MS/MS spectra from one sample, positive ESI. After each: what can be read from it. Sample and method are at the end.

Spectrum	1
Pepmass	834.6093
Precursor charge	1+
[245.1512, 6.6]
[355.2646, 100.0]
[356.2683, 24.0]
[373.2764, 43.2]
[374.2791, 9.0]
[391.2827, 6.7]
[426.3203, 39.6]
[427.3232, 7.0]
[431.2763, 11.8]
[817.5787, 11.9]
Ion formula C48H84NO10+; adduct and structure open. Class: Steroids and steroid derivatives. It comes off at 236 s.
Peaks:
  355.2646 = C24H35O2+
  373.2764 = C27H35N+•
  426.3203 = C24H44NO5+

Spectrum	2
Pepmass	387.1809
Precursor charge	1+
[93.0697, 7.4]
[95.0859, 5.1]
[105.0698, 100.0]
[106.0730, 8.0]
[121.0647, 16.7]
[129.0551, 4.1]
Ion C22H27O6+, likely [M+H]+ of C22H26O6; structure open. It comes off at 244 s.
Peaks:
  93.0697 = C7H9+
  95.0859 = C7H11+
  105.0698 = C8H9+
  121.0647 = C8H9O+
  129.0551 = C6H9O3+
Candidates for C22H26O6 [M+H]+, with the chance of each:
  Cc1ccc(C2OC3COC(c4ccc(C)cc4)OC3C(C(O)CO)O2)cc1, p=51%
  Cc1ccc(C2OCC(C3OC(c4ccc(C)cc4)OC3C(O)CO)O2)cc1, p=5%
  Cc1ccc(C2OCC(C(O)C(O)C3COC(c4ccc(C)cc4)O3)O2)cc1, p=4%
  something else, p=40%

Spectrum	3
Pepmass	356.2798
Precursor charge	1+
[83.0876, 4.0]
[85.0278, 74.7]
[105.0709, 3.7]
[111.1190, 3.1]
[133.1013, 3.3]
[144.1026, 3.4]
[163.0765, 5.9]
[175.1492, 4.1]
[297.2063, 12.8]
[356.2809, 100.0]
Level 3: CAR 13:1 | C20H37NO4 | [M+H]+. It comes off at 246 s.
Peaks:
  85.0278 = C4H5O2+
  105.0709 = C8H9+
  133.1013 = C10H13+
  144.1026 = C7H14NO2+
  163.0765 = C10H11O2+
  175.1492 = C13H19+
  297.2063 = C17H29O4+ loss of C3H9N
  356.2809 = precursor

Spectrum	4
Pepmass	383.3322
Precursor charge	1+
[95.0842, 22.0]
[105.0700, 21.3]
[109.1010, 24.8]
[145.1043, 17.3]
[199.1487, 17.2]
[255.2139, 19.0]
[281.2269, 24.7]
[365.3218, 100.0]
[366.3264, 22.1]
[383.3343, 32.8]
Ion formula C27H43O+; adduct and structure open. Class: Steroids and steroid derivatives. It comes off at 248 s.
Peaks:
  105.0700 = C8H9+
  109.1010 = C8H13+
  199.1487 = C15H19+
  281.2269 = C21H29+
  365.3218 = C27H41+ loss of H2O
  383.3343 = precursor
Candidates, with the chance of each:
  7-dehydrodesmosterol, CC(C)=CCCC(C)C1CCC2C3=CC=C4CC(O)CCC4(C)C3CCC21C as [M+H]+, p=25%
  C=C(C)CC=CC(C)C1CCC2C3CC=C4CC(O)CCC4(C)C3CCC12C as [M+H]+, p=9%
  alfacalcidol, C=C1C(=CC=C2CCCC3(C)C2CCC3C(C)CCCC(C)C)CC(O)CC1O as [M+H-H2O]+, p=5%
  cholesta-5,7-dien-3beta,24S-diol, CC(C)C(O)CCC(C)C1CCC2C3=CC=C4CC(O)CCC4(C)C3CCC21C as [M+H-H2O]+, p=3%
  something else, p=58%

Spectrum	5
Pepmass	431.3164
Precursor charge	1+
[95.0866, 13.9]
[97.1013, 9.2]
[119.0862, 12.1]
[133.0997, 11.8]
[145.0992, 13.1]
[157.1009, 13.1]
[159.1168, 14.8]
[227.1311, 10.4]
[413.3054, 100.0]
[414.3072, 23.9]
Ion formula C27H43O4+; adduct and structure open. It comes off at 250 s.
Peaks:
  97.1013 = C7H13+
  119.0862 = C9H11+
  157.1009 = C12H13+
  159.1168 = C12H15+
  413.3054 = C27H41O3+ loss of H2O

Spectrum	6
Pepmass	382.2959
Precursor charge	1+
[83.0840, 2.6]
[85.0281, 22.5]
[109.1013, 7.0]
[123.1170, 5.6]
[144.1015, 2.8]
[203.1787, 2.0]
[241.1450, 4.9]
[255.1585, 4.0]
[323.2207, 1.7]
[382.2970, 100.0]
[M+H]+ of CAR 15:2, C22H39NO4 (rule-based lipid annotation). The chain is known only by its carbons and double bonds. It comes off at 252 s.
Peaks:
  85.0281 = C4H5O2+
  109.1013 = C8H13+
  123.1170 = C9H15+
  144.1015 = C7H14NO2+
  203.1787 = C15H23+
  255.1585 = C14H23O4+
  323.2207 = C19H31O4+ loss of C3H9N
  382.2970 = precursor

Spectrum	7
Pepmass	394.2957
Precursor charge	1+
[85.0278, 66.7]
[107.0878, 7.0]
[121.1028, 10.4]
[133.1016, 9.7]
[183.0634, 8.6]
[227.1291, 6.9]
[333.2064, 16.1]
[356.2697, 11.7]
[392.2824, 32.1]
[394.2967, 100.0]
acylcarnitine; CAR 16:3; C23H39NO4; [M+H]+. Double-bond position and branching are not determined. It comes off at 267 s.
Peaks:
  85.0278 = C4H5O2+
  133.1016 = C10H13+
  227.1291 = C12H19O4+
  394.2967 = precursor

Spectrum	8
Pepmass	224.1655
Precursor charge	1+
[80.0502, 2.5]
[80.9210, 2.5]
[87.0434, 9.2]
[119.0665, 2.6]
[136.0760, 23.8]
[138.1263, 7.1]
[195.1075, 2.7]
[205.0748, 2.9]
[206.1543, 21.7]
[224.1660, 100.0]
Ion formula C13H22NO2+; adduct and structure open. It comes off at 269 s.
Peaks:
  80.0502 = C5H6N+
  87.0434 = C4H7O2+
  136.0760 = C8H10NO+ loss of C5H12O
  206.1543 = C13H20NO+ loss of H2O
  224.1660 = precursor

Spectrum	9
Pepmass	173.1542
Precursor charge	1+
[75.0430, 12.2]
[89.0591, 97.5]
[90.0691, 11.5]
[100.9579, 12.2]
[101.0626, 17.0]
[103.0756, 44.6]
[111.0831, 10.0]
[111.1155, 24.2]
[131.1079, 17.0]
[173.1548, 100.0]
Ion C10H21O2+, likely [M+H]+ of C10H20O2; structure open. It comes off at 287 s.
Peaks:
  103.0756 = C5H11O2+ loss of C5H10
  173.1548 = precursor
Candidates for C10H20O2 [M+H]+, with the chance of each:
  Methyl nonanoate, CCCCCCCCC(=O)OC, p=34%
  Capric acid, CCCCCCCCCC(=O)O, p=8%
  something else, p=58%

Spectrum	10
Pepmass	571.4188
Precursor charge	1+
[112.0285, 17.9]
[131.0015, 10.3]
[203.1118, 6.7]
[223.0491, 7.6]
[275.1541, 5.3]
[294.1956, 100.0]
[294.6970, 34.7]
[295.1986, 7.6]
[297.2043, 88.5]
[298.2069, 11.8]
Ion formula C30H60NaO8+; adduct and structure open. Class: Glycerolipids. It comes off at 301 s.
Peaks:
  297.2043 = C15H30NaO4+

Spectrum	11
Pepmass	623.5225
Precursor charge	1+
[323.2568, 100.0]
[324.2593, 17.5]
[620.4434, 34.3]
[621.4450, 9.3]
Ion formula C36H72NaO6+; adduct and structure open. Class: Fatty Acyls. It comes off at 354 s.

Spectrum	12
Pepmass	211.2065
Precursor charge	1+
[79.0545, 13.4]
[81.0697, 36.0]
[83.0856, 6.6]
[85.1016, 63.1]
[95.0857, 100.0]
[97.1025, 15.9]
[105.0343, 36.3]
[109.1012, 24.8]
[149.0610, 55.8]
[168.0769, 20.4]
Ion formula C14H27O+; adduct and structure open. It comes off at 388 s.
Peaks:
  79.0545 = C6H7+
  81.0697 = C6H9+
  83.0856 = C6H11+
  85.1016 = C6H13+
  95.0857 = C7H11+
  109.1012 = C8H13+

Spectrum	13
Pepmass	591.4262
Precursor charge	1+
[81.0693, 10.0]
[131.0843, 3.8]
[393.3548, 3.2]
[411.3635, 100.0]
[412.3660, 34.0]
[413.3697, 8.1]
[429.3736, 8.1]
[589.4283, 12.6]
Ion C35H59O7+, likely [M+H]+ of C35H58O7; structure open. It comes off at 403 s.
Peaks:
  81.0693 = C6H9+
  411.3635 = C29H47O+
  429.3736 = C29H49O2+
Candidates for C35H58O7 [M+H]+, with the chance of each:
  CCC(CCC(C)C1CCC2C3C(=O)C=C4CC(OC5OC(CO)C(O)C(O)C5O)CCC4(C)C3CCC12C)C(C)C, p=47%
  something else, p=53%

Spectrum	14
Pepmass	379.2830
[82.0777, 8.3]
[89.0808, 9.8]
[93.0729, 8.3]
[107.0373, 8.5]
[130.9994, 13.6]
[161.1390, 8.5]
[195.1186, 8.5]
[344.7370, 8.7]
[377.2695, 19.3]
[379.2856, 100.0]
No annotation. It comes off at 406 s.

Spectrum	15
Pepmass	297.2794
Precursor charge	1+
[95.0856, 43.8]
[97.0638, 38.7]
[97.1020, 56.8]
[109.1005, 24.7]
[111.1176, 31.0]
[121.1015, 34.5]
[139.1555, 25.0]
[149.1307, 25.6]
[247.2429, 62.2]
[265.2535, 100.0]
Ion formula C19H37O2+; adduct and structure open. It comes off at 413 s.
Peaks:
  95.0856 = C7H11+
  97.1020 = C7H13+
  109.1005 = C8H13+
  111.1176 = C8H15+
  121.1015 = C9H13+
  247.2429 = C18H31+ loss of CH6O2
  265.2535 = C18H33O+ loss of CH4O

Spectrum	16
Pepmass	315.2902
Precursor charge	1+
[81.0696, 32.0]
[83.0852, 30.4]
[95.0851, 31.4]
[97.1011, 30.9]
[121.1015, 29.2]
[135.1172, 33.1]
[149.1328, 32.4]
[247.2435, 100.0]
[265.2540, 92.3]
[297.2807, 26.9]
Ion C19H39O3+, likely [M+H]+ of C19H38O3; structure open. Class: Fatty Acyls. It comes off at 416 s.
Peaks:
  81.0696 = C6H9+
  83.0852 = C6H11+
  95.0851 = C7H11+
  97.1011 = C7H13+
  121.1015 = C9H13+
  135.1172 = C10H15+
  149.1328 = C11H17+
  247.2435 = C18H31+ loss of CH8O3
  265.2540 = C18H33O+ loss of CH6O2

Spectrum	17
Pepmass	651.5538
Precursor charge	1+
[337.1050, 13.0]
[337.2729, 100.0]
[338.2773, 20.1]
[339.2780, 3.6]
Ion formula C38H76NaO6+; adduct and structure open. Class: Fatty Acyls. It comes off at 416 s.

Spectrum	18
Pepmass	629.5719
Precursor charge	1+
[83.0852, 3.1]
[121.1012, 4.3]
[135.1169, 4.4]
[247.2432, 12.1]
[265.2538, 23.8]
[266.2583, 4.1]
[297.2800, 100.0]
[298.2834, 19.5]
Ion formula C38H77O6+; adduct and structure open. Class: Fatty Acyls. It comes off at 417 s.
Peaks:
  121.1012 = C9H13+
  135.1169 = C10H15+
  247.2432 = C18H31+
  265.2538 = C18H33O+
  297.2800 = C19H37O2+

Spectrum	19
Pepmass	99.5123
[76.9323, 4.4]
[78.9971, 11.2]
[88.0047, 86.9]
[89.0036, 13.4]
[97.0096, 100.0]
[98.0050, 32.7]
Not annotated. It comes off at 423 s.

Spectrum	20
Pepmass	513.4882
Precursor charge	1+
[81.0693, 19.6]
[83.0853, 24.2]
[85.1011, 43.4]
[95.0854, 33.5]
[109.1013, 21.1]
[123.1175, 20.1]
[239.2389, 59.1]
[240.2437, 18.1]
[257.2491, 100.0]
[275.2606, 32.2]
Ion formula C32H65O4+; adduct and structure open. Class: Fatty Acyls. It comes off at 430 s.
Peaks:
  81.0693 = C6H9+
  83.0853 = C6H11+
  85.1011 = C6H13+
  95.0854 = C7H11+
  109.1013 = C8H13+
  123.1175 = C9H15+
  257.2491 = C16H33O2+

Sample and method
Sample origin: Homo sapiens
Instrument: maXis
Preparation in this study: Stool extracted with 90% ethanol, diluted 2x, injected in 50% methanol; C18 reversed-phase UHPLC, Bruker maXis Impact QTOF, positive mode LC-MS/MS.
Material: stool
Cesarean delivery: No
Extract: 90% ethanol
Treatment: antibiotic use: <1 week
Clinical group: rotavirus vaccine responder
Title: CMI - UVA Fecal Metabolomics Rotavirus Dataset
